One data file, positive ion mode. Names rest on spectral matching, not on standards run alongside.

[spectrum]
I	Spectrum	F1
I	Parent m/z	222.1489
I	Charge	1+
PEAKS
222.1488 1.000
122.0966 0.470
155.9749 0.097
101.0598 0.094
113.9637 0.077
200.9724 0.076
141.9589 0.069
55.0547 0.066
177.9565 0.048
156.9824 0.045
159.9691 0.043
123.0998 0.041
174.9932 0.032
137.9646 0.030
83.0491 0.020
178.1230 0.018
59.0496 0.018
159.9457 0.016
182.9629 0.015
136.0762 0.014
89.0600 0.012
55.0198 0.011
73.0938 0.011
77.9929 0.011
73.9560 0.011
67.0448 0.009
Composition C13H20NO2+; not identified further. Observed at 1.4 min.

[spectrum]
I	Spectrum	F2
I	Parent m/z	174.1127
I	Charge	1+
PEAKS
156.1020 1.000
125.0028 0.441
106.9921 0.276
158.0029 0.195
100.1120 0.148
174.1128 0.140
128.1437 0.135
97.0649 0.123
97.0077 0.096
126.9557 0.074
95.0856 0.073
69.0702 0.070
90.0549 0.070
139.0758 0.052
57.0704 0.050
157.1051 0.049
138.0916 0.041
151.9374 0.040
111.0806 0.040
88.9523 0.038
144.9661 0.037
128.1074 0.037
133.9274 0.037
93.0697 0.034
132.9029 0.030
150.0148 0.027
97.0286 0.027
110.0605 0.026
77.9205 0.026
Composition C8H16NO3+; not identified further. Observed at 1.5 min.

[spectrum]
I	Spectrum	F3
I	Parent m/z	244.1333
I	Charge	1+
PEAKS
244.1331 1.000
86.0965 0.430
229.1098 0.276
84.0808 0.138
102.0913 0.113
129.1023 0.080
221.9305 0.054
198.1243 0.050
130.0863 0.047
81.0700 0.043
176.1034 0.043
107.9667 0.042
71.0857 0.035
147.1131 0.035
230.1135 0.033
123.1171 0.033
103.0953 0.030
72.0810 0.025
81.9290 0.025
Composition C15H18NO2+; not identified further. Observed at 1.7 min.

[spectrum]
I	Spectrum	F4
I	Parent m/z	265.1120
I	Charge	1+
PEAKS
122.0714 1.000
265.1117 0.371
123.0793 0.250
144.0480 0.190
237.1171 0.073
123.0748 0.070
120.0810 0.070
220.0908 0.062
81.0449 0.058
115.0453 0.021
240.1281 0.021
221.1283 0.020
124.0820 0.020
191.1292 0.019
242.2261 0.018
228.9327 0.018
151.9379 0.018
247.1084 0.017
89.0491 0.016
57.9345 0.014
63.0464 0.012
Peaks explained: 144.0480 C6H10NOS+, 122.0714 C6H8N3+. Composition C12H17N4OS+; not identified further. Class: Diazines. Observed at 1.8 min.

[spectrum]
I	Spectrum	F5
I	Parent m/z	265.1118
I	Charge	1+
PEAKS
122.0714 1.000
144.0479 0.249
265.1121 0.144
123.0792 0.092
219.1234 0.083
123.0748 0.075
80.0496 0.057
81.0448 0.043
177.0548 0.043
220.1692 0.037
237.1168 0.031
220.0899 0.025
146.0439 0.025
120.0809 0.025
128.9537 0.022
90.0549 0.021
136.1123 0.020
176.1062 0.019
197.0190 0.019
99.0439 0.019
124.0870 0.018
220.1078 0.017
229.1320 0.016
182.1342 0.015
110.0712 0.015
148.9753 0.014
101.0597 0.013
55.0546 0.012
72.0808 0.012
Peaks explained: 219.1234 C11H15N4O+, 144.0479 C6H10NOS+, 122.0714 C6H8N3+. Composition C12H17N4OS+; not identified further. Observed at 1.9 min.

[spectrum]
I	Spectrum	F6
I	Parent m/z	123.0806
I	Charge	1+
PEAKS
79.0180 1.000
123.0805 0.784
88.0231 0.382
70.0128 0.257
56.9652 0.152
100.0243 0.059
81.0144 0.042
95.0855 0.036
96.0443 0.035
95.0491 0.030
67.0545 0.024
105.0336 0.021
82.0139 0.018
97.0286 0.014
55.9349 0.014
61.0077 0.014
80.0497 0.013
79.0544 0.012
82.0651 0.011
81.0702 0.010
Likely formula C8H10O ([M+H]+, ion C8H11O+). Observed at 2.0 min.

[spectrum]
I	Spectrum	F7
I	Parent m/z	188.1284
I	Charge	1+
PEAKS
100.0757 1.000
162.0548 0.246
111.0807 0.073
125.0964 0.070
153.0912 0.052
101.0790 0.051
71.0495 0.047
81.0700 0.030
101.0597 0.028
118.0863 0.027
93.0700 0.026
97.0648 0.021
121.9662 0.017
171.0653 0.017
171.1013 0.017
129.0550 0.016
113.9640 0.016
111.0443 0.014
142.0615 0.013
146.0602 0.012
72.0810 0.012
Composition C9H18NO3+; not identified further. Observed at 2.1 min.

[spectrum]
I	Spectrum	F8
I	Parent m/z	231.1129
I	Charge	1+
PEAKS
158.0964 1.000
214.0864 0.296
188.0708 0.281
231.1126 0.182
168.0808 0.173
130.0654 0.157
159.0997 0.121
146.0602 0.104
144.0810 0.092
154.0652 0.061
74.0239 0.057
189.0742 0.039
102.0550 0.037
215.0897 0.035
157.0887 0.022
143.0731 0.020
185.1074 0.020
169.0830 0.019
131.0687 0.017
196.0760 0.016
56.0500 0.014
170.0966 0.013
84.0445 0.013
[M+H]+ of Tetrahydroharman-3-carboxylic acid (C13H14N2O2); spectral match. CC1NC(C(=O)O)Cc2c1[nH]c1ccccc21. (Alkaloids and derivatives > Harmala alkaloids). Observed at 2.1 min.

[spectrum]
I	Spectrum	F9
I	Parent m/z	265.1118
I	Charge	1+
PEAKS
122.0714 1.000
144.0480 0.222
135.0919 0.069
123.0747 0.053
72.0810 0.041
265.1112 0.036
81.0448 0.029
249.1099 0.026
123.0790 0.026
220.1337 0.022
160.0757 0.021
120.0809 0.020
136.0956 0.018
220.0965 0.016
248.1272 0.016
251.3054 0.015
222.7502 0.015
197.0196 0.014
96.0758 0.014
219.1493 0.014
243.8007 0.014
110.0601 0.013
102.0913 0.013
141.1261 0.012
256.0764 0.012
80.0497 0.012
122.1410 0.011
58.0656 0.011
Fragments: 144.0480 C6H10NOS+, 135.0919 C8H11N2+, 122.0714 C6H8N3+, 72.0810 C4H10N+. Composition C12H17N4OS+; not identified further. Class: Diazines. Observed at 2.1 min.

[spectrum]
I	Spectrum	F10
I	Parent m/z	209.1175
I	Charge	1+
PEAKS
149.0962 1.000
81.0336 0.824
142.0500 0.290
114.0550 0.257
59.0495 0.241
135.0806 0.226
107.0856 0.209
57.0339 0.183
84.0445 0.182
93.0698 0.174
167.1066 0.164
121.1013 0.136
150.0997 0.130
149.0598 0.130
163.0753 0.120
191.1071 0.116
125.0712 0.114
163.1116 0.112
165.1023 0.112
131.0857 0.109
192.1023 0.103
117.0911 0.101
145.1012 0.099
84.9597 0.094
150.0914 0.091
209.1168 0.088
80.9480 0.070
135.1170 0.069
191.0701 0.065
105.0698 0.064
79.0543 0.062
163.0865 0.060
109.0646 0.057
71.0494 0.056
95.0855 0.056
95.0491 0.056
Composition C12H17O3+; not identified further. Observed at 2.1 min.

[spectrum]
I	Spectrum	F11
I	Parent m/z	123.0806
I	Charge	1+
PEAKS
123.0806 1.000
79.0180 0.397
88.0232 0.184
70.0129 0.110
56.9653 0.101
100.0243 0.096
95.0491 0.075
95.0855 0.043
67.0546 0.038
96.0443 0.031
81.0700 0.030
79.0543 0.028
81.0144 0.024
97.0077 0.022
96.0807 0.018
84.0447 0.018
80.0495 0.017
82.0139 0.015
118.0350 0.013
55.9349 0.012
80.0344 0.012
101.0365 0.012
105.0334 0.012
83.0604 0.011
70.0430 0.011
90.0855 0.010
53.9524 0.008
Likely formula C8H10O ([M+H]+, ion C8H11O+). Observed at 2.2 min.

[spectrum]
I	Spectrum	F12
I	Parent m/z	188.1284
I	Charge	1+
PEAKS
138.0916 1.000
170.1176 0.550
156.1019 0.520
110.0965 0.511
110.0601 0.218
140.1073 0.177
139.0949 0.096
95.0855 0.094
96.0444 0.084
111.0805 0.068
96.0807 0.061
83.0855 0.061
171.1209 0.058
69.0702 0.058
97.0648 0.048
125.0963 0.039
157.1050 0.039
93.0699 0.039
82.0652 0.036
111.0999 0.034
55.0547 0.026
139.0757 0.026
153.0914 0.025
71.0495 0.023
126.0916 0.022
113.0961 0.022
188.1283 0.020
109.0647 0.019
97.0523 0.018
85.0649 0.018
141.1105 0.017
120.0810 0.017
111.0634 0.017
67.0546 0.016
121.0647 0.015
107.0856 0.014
Fragments: 170.1176 C9H16NO2+, 156.1019 C8H14NO2+, 138.0916 C8H12NO+, 110.0965 C7H12N+. Likely formula C9H17NO3 ([M+H]+, ion C9H18NO3+). Observed at 2.2 min.

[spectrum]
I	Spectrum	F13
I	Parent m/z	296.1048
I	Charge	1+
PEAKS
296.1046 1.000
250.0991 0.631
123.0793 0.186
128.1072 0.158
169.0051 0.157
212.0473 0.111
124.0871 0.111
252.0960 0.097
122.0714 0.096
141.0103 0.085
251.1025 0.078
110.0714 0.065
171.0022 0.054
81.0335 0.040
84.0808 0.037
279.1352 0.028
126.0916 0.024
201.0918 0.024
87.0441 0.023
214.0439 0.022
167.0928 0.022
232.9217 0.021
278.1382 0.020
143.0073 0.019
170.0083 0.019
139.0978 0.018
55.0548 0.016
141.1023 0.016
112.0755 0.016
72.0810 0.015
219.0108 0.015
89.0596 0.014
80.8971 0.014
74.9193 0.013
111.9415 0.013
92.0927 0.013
Likely formula C15H18ClNO3 ([M+H]+, ion C15H19ClNO3+). Observed at 2.3 min.

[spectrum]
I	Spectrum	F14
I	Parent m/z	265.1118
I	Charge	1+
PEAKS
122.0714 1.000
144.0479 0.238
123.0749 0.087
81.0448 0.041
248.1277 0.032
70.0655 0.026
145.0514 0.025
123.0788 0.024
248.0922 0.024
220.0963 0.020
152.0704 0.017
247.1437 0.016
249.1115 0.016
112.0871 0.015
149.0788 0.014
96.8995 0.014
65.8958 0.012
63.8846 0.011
Assigned ions: 144.0479 C6H10NOS+, 122.0714 C6H8N3+. Composition C12H17N4OS+; not identified further. Class: Diazines. Observed at 2.3 min.

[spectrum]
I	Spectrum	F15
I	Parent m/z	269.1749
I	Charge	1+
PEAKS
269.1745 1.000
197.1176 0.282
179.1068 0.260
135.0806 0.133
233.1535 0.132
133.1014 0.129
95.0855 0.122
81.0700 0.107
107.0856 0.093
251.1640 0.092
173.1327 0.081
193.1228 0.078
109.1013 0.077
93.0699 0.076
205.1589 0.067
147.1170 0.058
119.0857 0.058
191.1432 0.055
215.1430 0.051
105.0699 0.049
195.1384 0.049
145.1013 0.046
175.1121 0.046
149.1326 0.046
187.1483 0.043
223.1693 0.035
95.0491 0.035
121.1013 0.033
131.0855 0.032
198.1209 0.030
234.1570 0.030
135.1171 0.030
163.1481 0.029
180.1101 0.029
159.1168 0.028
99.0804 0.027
Fragments: 233.1535 C15H21O2+, 197.1176 C11H17O3+, 179.1068 C11H15O2+, 135.0806 C9H11O+. Composition C15H25O4+; not identified further. Observed at 2.6 min.

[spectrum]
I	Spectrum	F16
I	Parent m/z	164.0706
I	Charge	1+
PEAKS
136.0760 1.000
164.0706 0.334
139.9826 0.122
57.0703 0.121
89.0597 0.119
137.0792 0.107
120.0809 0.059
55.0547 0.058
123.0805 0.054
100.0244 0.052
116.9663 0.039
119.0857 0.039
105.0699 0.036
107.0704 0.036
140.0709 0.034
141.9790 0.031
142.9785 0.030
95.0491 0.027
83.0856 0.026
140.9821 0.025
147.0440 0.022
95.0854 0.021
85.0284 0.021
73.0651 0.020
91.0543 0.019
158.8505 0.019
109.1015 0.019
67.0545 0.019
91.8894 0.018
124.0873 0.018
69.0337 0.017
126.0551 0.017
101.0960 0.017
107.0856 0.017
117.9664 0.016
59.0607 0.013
Composition C9H10NO2+; not identified further. Observed at 2.7 min.
Chance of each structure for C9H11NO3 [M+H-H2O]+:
Tyrosine, NC(Cc1ccc(O)cc1)C(=O)O: 0.15
none of these: 0.85

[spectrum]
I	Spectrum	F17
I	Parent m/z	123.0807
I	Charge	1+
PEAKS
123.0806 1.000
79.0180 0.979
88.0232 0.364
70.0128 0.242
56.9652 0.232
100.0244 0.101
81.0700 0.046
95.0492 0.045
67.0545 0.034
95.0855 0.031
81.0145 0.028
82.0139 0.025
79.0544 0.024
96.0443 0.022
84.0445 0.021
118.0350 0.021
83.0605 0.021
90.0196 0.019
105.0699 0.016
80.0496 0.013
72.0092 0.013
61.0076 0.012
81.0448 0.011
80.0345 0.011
Composition C8H11O+; not identified further. May be an in-source fragment. Observed at 2.8 min.

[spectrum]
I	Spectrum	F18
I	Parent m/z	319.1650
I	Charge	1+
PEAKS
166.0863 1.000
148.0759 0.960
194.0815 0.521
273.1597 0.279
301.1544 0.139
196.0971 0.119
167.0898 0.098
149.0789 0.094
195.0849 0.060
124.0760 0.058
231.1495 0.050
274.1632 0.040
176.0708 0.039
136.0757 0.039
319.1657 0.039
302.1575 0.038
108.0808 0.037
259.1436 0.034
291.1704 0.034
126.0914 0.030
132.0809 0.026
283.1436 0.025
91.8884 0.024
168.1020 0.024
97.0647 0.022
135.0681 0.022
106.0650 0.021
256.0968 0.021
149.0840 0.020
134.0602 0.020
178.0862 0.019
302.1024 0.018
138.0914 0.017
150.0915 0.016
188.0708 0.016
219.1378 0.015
Likely formula C17H22N2O4 ([M+H]+, ion C17H23N2O4+). Observed at 3.2 min.

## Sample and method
Organism: Homo sapiens
Instrument: Q Exactive
Clinical group: schizophrenia
Material: stool
Method: positive mode, Q Exactive
Project: Schizophrenia and aging study
Keywords: Metabolomics, Stool, LC/MS
